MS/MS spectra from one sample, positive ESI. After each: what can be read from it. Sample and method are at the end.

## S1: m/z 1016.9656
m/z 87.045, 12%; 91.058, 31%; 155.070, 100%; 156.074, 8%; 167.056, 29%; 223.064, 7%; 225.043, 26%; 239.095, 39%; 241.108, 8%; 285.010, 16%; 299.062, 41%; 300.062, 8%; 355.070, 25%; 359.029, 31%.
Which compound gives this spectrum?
No annotation. RT = 13.6 min

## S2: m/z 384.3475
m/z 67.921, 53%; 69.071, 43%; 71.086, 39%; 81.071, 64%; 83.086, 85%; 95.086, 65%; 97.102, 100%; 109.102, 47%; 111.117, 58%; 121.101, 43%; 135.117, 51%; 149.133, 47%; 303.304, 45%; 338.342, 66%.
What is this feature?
Likely formula C23H45NO3 ([M+H]+, ion C23H46NO3+). Estimated probability 0.94. RT = 13.2 min.
Peaks:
  69.071 C5H9+
  71.086 C5H11+
  81.071 C6H9+
  83.086 C6H11+
  95.086 C7H11+
  97.102 C7H13+
  109.102 C8H13+
  111.117 C8H15+
  121.101 C9H13+
  135.117 C10H15+
  149.133 C11H17+
  303.304 C22H39+ (loss of CH7NO3)
  338.342 C22H44NO+ (loss of CH2O2)
Ranked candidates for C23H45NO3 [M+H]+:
  23-amino-23-oxotricosanoic acid, NC(=O)CCCCCCCCCCCCCCCCCCCCCC(=O)O, p=14%
  none of these, p=86%

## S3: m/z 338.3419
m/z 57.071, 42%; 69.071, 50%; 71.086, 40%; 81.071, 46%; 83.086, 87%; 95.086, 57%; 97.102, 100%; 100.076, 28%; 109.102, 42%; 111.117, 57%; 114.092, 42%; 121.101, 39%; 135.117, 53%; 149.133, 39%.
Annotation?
The ion is C22H44NO+. Class: Fatty Acyls. Estimated probability 0.98. RT = 13.0 min.
Peaks:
  57.071 C4H9+
  69.071 C5H9+
  71.086 C5H11+
  81.071 C6H9+
  83.086 C6H11+
  95.086 C7H11+
  97.102 C7H13+
  100.076 C5H10NO+
  109.102 C8H13+
  111.117 C8H15+
  114.092 C6H12NO+
  121.101 C9H13+
  135.117 C10H15+
  149.133 C11H17+ (loss of C11H27NO)

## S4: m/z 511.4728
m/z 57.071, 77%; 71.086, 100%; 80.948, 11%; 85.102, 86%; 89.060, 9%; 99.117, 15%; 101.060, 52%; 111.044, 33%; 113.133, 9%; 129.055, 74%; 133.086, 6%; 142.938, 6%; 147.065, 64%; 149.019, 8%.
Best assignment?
The ion is C32H63O4+. Class: Fatty Acyls. Estimated probability 0.98. RT = 12.7 min.
Peaks:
  57.071 C4H9+
  71.086 C5H11+
  85.102 C6H13+
  99.117 C7H15+
  101.060 C5H9O2+
  111.044 C6H7O2+
  113.133 C8H17+
  129.055 C6H9O3+
  147.065 C6H11O4+

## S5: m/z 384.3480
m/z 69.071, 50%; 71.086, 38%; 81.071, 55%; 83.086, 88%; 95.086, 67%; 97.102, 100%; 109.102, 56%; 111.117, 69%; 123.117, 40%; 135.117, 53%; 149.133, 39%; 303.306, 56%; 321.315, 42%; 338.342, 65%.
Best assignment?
Likely formula C23H45NO3 ([M+H]+, ion C23H46NO3+). Estimated probability 0.97. RT = 13.6 min.
Peaks:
  69.071 C5H9+
  71.086 C5H11+
  81.071 C6H9+
  83.086 C6H11+
  95.086 C7H11+
  97.102 C7H13+
  109.102 C8H13+
  111.117 C8H15+
  135.117 C10H15+
  149.133 C11H17+
  303.306 C22H39+ (loss of CH7NO3)
  321.315 C22H41O+ (loss of CH5NO2)
  338.342 C22H44NO+ (loss of CH2O2)

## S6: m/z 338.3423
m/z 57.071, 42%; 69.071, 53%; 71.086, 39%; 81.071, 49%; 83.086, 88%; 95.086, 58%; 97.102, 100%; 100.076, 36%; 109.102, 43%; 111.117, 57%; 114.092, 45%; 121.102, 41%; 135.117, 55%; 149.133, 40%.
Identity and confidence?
[M+H]+ of FA 22:1 amide, C22H43NO; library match, given at the level the spectrum supports. Class: fatty acid amide. RT = 13.4 min.
Peaks:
  57.071 C4H9+
  69.071 C5H9+
  71.086 C5H11+
  81.071 C6H9+
  83.086 C6H11+
  95.086 C7H11+
  97.102 C7H13+
  100.076 C5H10NO+
  109.102 C8H13+
  111.117 C8H15+
  114.092 C6H12NO+
  121.102 C9H13+
  135.117 C10H15+
  149.133 C11H17+ (loss of C11H27NO)

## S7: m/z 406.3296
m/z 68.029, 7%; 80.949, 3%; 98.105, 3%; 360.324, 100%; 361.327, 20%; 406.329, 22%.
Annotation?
The ion is C23H45NNaO3+. Another ion of the same compound would help confirm this. Estimated probability 0.97. RT = 12.9 min.
Peaks:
  360.324 C22H43NNaO+ (loss of CH2O2)
  406.329 C23H45NNaO3+ precursor

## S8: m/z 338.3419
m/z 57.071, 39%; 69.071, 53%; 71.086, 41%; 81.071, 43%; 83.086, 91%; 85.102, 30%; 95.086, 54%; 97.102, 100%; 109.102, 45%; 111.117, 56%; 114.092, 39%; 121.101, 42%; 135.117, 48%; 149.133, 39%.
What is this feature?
The ion is C22H44NO+. Estimated probability 1.00. RT = 13.2 min.
Peaks:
  57.071 C4H9+
  69.071 C5H9+
  71.086 C5H11+
  81.071 C6H9+
  83.086 C6H11+
  85.102 C6H13+
  95.086 C7H11+
  97.102 C7H13+
  109.102 C8H13+
  111.117 C8H15+
  114.092 C6H12NO+
  121.101 C9H13+
  135.117 C10H15+
  149.133 C11H17+ (loss of C11H27NO)

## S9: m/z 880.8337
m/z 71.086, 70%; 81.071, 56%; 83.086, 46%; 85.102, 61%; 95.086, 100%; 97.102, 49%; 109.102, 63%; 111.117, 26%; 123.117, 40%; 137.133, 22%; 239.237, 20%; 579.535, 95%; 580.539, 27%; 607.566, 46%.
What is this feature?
[M+NH4]+ of TG 52:0, C55H106O6 (rule-based lipid annotation). RT = 13.2 min.
Peaks:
  71.086 C5H11+
  81.071 C6H9+
  83.086 C6H11+
  85.102 C6H13+
  95.086 C7H11+
  97.102 C7H13+
  109.102 C8H13+
  111.117 C8H15+
  137.133 C10H17+
  239.237 C16H31O+
  579.535 C37H71O4+
  607.566 C39H75O4+

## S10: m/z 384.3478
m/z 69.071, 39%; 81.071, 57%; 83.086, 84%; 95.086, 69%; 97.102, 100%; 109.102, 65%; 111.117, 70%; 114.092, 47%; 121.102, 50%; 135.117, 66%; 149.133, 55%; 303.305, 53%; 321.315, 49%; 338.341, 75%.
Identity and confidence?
Likely formula C23H45NO3 ([M+H]+, ion C23H46NO3+). Estimated probability 0.95. RT = 13.8 min.
Peaks:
  69.071 C5H9+
  81.071 C6H9+
  83.086 C6H11+
  95.086 C7H11+
  97.102 C7H13+
  109.102 C8H13+
  111.117 C8H15+
  114.092 C6H12NO+
  121.102 C9H13+
  135.117 C10H15+
  149.133 C11H17+
  303.305 C22H39+ (loss of CH7NO3)
  321.315 C22H41O+ (loss of CH5NO2)
  338.341 C22H44NO+ (loss of CH2O2)
Ranked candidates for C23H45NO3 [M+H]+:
  23-amino-23-oxotricosanoic acid, NC(=O)CCCCCCCCCCCCCCCCCCCCCC(=O)O, p=14%
  none of these, p=86%

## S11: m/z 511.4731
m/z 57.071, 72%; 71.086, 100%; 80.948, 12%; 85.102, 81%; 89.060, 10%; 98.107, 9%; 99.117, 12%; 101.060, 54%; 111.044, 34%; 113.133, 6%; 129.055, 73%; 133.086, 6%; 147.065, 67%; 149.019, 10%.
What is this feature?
The ion is C32H63O4+. Class: Fatty Acyls. Estimated probability 0.98. RT = 14.1 min.
Peaks:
  57.071 C4H9+
  71.086 C5H11+
  85.102 C6H13+
  99.117 C7H15+
  101.060 C5H9O2+
  111.044 C6H7O2+
  113.133 C8H17+
  129.055 C6H9O3+
  147.065 C6H11O4+

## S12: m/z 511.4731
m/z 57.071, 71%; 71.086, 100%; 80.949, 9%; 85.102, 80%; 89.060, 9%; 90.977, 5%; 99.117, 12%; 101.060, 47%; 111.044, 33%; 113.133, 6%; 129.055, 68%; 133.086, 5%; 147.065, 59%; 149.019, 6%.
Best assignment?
The ion is C32H63O4+. Class: Fatty Acyls. Estimated probability 0.98. RT = 12.9 min.
Peaks:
  57.071 C4H9+
  71.086 C5H11+
  85.102 C6H13+
  99.117 C7H15+
  101.060 C5H9O2+
  111.044 C6H7O2+
  113.133 C8H17+
  129.055 C6H9O3+
  147.065 C6H11O4+

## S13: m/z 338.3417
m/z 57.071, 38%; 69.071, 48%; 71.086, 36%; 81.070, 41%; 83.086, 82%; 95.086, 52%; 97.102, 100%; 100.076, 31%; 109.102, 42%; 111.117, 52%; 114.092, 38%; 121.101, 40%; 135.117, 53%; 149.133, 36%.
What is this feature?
C22H43NO, seen as [M+H]+: FA 22:1 amide. Class: fatty acid amide. RT = 12.6 min.
Peaks:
  57.071 C4H9+
  69.071 C5H9+
  71.086 C5H11+
  81.070 C6H9+
  83.086 C6H11+
  95.086 C7H11+
  97.102 C7H13+
  100.076 C5H10NO+
  109.102 C8H13+
  111.117 C8H15+
  114.092 C6H12NO+
  121.101 C9H13+
  135.117 C10H15+
  149.133 C11H17+ (loss of C11H27NO)

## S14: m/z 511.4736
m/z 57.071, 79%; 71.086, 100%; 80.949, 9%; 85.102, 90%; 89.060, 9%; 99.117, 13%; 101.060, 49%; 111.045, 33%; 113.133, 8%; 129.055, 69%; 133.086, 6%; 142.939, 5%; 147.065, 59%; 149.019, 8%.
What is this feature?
The ion is C32H63O4+. Class: Fatty Acyls. Estimated probability 0.98. RT = 14.3 min.
Peaks:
  57.071 C4H9+
  71.086 C5H11+
  85.102 C6H13+
  99.117 C7H15+
  101.060 C5H9O2+
  111.045 C6H7O2+
  113.133 C8H17+
  129.055 C6H9O3+
  147.065 C6H11O4+

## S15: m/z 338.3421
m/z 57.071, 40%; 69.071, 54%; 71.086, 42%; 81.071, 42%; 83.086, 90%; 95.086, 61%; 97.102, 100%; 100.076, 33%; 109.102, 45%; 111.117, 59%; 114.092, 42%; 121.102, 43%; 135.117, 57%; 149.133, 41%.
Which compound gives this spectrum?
The ion is C22H44NO+. Class: Fatty Acyls. Estimated probability 0.98. RT = 13.8 min.
Peaks:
  57.071 C4H9+
  69.071 C5H9+
  71.086 C5H11+
  81.071 C6H9+
  83.086 C6H11+
  95.086 C7H11+
  97.102 C7H13+
  100.076 C5H10NO+
  109.102 C8H13+
  111.117 C8H15+
  114.092 C6H12NO+
  121.102 C9H13+
  135.117 C10H15+
  149.133 C11H17+ (loss of C11H27NO)

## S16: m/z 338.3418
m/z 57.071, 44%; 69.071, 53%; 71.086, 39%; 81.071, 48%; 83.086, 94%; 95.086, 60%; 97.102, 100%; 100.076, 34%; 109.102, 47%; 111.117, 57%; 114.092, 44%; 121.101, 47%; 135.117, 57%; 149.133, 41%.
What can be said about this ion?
The ion is C22H44NO+. Class: Fatty Acyls. Estimated probability 0.99. RT = 14.1 min.
Peaks:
  57.071 C4H9+
  69.071 C5H9+
  71.086 C5H11+
  81.071 C6H9+
  83.086 C6H11+
  95.086 C7H11+
  97.102 C7H13+
  100.076 C5H10NO+
  109.102 C8H13+
  111.117 C8H15+
  114.092 C6H12NO+
  121.101 C9H13+
  135.117 C10H15+
  149.133 C11H17+ (loss of C11H27NO)

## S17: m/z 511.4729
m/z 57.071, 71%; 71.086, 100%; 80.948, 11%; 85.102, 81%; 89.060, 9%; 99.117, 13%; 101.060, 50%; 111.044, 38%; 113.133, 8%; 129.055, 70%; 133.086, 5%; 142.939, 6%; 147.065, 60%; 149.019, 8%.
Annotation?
The ion is C32H63O4+. Class: Fatty Acyls. Estimated probability 0.98. RT = 13.1 min.
Peaks:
  57.071 C4H9+
  71.086 C5H11+
  85.102 C6H13+
  99.117 C7H15+
  101.060 C5H9O2+
  111.044 C6H7O2+
  113.133 C8H17+
  129.055 C6H9O3+
  147.065 C6H11O4+

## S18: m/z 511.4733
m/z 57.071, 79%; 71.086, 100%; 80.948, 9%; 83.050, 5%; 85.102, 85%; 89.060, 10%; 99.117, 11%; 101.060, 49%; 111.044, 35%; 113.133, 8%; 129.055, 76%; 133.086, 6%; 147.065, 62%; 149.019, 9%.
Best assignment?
The ion is C32H63O4+. Class: Fatty Acyls. Estimated probability 0.98. RT = 13.5 min.
Peaks:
  57.071 C4H9+
  71.086 C5H11+
  83.050 C5H7O+
  85.102 C6H13+
  99.117 C7H15+
  101.060 C5H9O2+
  111.044 C6H7O2+
  113.133 C8H17+
  129.055 C6H9O3+
  147.065 C6H11O4+

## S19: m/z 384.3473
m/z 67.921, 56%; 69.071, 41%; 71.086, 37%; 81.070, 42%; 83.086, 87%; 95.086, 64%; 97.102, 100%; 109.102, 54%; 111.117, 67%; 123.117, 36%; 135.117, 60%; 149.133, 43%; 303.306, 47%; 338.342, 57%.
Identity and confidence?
Likely formula C23H45NO3 ([M+H]+, ion C23H46NO3+). Estimated probability 0.96. RT = 12.6 min.
Peaks:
  69.071 C5H9+
  71.086 C5H11+
  81.070 C6H9+
  83.086 C6H11+
  95.086 C7H11+
  97.102 C7H13+
  109.102 C8H13+
  111.117 C8H15+
  135.117 C10H15+
  149.133 C11H17+
  303.306 C22H39+ (loss of CH7NO3)
  338.342 C22H44NO+ (loss of CH2O2)

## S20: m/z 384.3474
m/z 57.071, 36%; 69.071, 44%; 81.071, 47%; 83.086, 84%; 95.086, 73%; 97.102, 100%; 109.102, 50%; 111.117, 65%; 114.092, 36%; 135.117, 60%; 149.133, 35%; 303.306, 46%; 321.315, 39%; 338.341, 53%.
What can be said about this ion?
The ion is C23H46NO3+. Estimated probability 0.99. RT = 14.2 min.
Peaks:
  57.071 C4H9+
  69.071 C5H9+
  81.071 C6H9+
  83.086 C6H11+
  95.086 C7H11+
  97.102 C7H13+
  109.102 C8H13+
  111.117 C8H15+
  114.092 C6H12NO+
  135.117 C10H15+
  149.133 C11H17+
  303.306 C22H39+ (loss of CH7NO3)

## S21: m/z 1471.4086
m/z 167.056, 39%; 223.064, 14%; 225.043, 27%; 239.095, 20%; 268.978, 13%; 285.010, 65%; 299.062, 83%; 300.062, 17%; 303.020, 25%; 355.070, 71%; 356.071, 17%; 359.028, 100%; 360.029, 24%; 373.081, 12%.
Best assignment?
Unassigned. RT = 13.3 min

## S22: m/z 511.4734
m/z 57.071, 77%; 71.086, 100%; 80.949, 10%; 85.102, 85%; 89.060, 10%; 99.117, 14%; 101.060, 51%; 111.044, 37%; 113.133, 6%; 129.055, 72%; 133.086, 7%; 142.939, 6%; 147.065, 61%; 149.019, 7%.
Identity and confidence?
The ion is C32H63O4+. Class: Fatty Acyls. Estimated probability 0.98. RT = 13.3 min.
Peaks:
  57.071 C4H9+
  71.086 C5H11+
  85.102 C6H13+
  99.117 C7H15+
  101.060 C5H9O2+
  111.044 C6H7O2+
  113.133 C8H17+
  129.055 C6H9O3+
  147.065 C6H11O4+

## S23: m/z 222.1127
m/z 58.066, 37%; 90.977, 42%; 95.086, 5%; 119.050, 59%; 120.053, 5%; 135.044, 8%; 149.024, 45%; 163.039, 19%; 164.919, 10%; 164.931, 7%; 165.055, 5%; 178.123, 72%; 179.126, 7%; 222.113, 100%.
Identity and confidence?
The ion is C12H16NO3+. Estimated probability 1.00. RT = 13.2 min.
Peaks:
  58.066 C3H8N+ (loss of C9H8O3)
  95.086 C7H11+ (loss of C5H5NO3)
  119.050 C8H7O+ (loss of C4H9NO2)
  135.044 C8H7O2+ (loss of C4H9NO)
  149.024 C8H5O3+ (loss of C4H11N)
  163.039 C9H7O3+ (loss of C3H9N)
  165.055 C9H9O3+ (loss of C3H7N)
  178.123 C11H16NO+ (loss of CO2)
  222.113 C12H16NO3+ precursor
Ranked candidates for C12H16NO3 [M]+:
  C[N+](C)(C)CC(=O)c1ccc(C(=O)O)cc1 (in silico), p=9%
  C[N+](C)(C)C(C(=O)O)C(=O)c1ccccc1 (in silico), p=7%
  none of these, p=84%

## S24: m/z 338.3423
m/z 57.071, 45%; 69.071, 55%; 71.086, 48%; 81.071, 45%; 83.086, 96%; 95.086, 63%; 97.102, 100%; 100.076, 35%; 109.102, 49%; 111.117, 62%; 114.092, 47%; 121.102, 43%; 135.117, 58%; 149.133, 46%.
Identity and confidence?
The ion is C22H44NO+. Class: Fatty Acyls. Estimated probability 0.98. RT = 13.6 min.
Peaks:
  57.071 C4H9+
  69.071 C5H9+
  71.086 C5H11+
  81.071 C6H9+
  83.086 C6H11+
  95.086 C7H11+
  97.102 C7H13+
  100.076 C5H10NO+
  109.102 C8H13+
  111.117 C8H15+
  114.092 C6H12NO+
  121.102 C9H13+
  135.117 C10H15+
  149.133 C11H17+ (loss of C11H27NO)

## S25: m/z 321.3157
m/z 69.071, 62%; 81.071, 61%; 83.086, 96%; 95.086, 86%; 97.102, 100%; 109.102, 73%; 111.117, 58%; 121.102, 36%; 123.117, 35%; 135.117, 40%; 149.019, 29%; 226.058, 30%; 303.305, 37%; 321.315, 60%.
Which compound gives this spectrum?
The ion is C22H41O+. Estimated probability 0.99. RT = 13.8 min.
Peaks:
  69.071 C5H9+
  81.071 C6H9+
  83.086 C6H11+
  95.086 C7H11+
  97.102 C7H13+
  109.102 C8H13+
  111.117 C8H15+
  121.102 C9H13+
  135.117 C10H15+ (loss of C12H26O)
  303.305 C22H39+ (loss of H2O)
  321.315 C22H41O+ precursor

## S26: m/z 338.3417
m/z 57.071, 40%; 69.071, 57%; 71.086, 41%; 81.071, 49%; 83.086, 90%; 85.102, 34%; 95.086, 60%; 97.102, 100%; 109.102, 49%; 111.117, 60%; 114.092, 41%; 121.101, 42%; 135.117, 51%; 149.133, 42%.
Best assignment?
The ion is C22H44NO+. Class: Fatty Acyls. Estimated probability 0.99. RT = 14.0 min.
Peaks:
  57.071 C4H9+
  69.071 C5H9+
  71.086 C5H11+
  81.071 C6H9+
  83.086 C6H11+
  85.102 C6H13+
  95.086 C7H11+
  97.102 C7H13+
  109.102 C8H13+
  111.117 C8H15+
  114.092 C6H12NO+
  121.101 C9H13+
  135.117 C10H15+
  149.133 C11H17+ (loss of C11H27NO)

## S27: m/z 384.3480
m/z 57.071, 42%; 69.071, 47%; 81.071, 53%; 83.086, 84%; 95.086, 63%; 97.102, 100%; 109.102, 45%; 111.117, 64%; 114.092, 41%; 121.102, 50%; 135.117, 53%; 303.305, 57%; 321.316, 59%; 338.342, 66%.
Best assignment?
Likely formula C23H45NO3 ([M+H]+, ion C23H46NO3+). Estimated probability 0.97. RT = 13.4 min.
Peaks:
  57.071 C4H9+
  69.071 C5H9+
  81.071 C6H9+
  83.086 C6H11+
  95.086 C7H11+
  97.102 C7H13+
  109.102 C8H13+
  111.117 C8H15+
  114.092 C6H12NO+
  121.102 C9H13+
  135.117 C10H15+
  303.305 C22H39+ (loss of CH7NO3)
  321.316 C22H41O+ (loss of CH5NO2)
  338.342 C22H44NO+ (loss of CH2O2)

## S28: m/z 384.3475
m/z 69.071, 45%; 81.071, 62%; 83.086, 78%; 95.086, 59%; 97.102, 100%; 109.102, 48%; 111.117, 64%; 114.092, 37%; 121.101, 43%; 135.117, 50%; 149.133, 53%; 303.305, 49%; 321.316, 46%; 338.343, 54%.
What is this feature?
The ion is C23H46NO3+. Estimated probability 0.99. RT = 14.0 min.
Peaks:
  69.071 C5H9+
  81.071 C6H9+
  83.086 C6H11+
  95.086 C7H11+
  97.102 C7H13+
  109.102 C8H13+
  111.117 C8H15+
  114.092 C6H12NO+
  121.101 C9H13+
  135.117 C10H15+
  149.133 C11H17+
  303.305 C22H39+ (loss of CH7NO3)
  321.316 C22H41O+ (loss of CH5NO2)
  338.343 C22H44NO+ (loss of CH2O2)

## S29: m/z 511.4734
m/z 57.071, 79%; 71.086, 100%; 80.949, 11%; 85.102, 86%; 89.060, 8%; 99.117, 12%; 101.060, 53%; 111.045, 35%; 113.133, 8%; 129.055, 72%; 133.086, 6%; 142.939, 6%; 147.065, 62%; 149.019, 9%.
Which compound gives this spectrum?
The ion is C32H63O4+. Class: Fatty Acyls. Estimated probability 0.98. RT = 13.7 min.
Peaks:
  57.071 C4H9+
  71.086 C5H11+
  85.102 C6H13+
  99.117 C7H15+
  101.060 C5H9O2+
  111.045 C6H7O2+
  113.133 C8H17+
  129.055 C6H9O3+
  147.065 C6H11O4+

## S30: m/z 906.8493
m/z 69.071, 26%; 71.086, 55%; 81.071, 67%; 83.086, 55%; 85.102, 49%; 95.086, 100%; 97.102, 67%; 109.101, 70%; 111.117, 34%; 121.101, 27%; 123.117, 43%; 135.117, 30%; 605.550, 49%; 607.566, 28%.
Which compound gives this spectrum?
Level 3: TG 54:1 | C57H108O6 | [M+NH4]+. RT = 13.2 min.
Peaks:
  69.071 C5H9+
  71.086 C5H11+
  81.071 C6H9+
  83.086 C6H11+
  85.102 C6H13+
  95.086 C7H11+
  97.102 C7H13+
  109.101 C8H13+
  111.117 C8H15+
  121.101 C9H13+
  135.117 C10H15+
  605.550 C39H73O4+
  607.566 C39H75O4+

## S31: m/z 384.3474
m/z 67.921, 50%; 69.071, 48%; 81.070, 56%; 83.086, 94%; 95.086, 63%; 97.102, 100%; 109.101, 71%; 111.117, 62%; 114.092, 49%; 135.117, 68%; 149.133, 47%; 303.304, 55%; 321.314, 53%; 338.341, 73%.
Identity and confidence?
Likely formula C23H45NO3 ([M+H]+, ion C23H46NO3+). Estimated probability 0.94. RT = 12.8 min.
Peaks:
  69.071 C5H9+
  81.070 C6H9+
  83.086 C6H11+
  95.086 C7H11+
  97.102 C7H13+
  109.101 C8H13+
  111.117 C8H15+
  114.092 C6H12NO+
  135.117 C10H15+
  149.133 C11H17+
Ranked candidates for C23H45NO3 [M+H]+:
  23-amino-23-oxotricosanoic acid, NC(=O)CCCCCCCCCCCCCCCCCCCCCC(=O)O, p=14%
  none of these, p=86%

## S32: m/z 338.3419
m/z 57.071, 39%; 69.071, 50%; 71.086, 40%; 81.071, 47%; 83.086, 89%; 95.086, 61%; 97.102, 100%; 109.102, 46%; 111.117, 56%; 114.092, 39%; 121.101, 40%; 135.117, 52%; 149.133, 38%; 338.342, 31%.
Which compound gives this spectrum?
[M+H]+ of FA 22:1 amide, C22H43NO; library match, given at the level the spectrum supports. Compound class: fatty acid amide. Co-elutes with S31, which gives this ion as a fragment: possibly formed in the source. RT = 12.8 min.
Peaks:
  57.071 C4H9+
  69.071 C5H9+
  71.086 C5H11+
  81.071 C6H9+
  83.086 C6H11+
  95.086 C7H11+
  97.102 C7H13+
  109.102 C8H13+
  111.117 C8H15+
  114.092 C6H12NO+
  121.101 C9H13+
  135.117 C10H15+
  149.133 C11H17+ (loss of C11H27NO)
  338.342 C22H44NO+ precursor

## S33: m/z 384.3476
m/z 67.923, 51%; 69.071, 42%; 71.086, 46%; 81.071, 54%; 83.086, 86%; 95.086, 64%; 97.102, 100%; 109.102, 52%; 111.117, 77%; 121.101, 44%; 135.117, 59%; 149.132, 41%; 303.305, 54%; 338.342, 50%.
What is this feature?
The ion is C23H46NO3+. Estimated probability 0.99. RT = 13.0 min.
Peaks:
  69.071 C5H9+
  71.086 C5H11+
  81.071 C6H9+
  83.086 C6H11+
  95.086 C7H11+
  97.102 C7H13+
  109.102 C8H13+
  111.117 C8H15+
  121.101 C9H13+
  135.117 C10H15+
  149.132 C11H17+
  303.305 C22H39+ (loss of CH7NO3)
  338.342 C22H44NO+ (loss of CH2O2)

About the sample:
Species: Mus musculus
Instrument: Q Exactive Plus
Treatment: imidacloprid
Material: cells
Strain: Neuro-2a
Study: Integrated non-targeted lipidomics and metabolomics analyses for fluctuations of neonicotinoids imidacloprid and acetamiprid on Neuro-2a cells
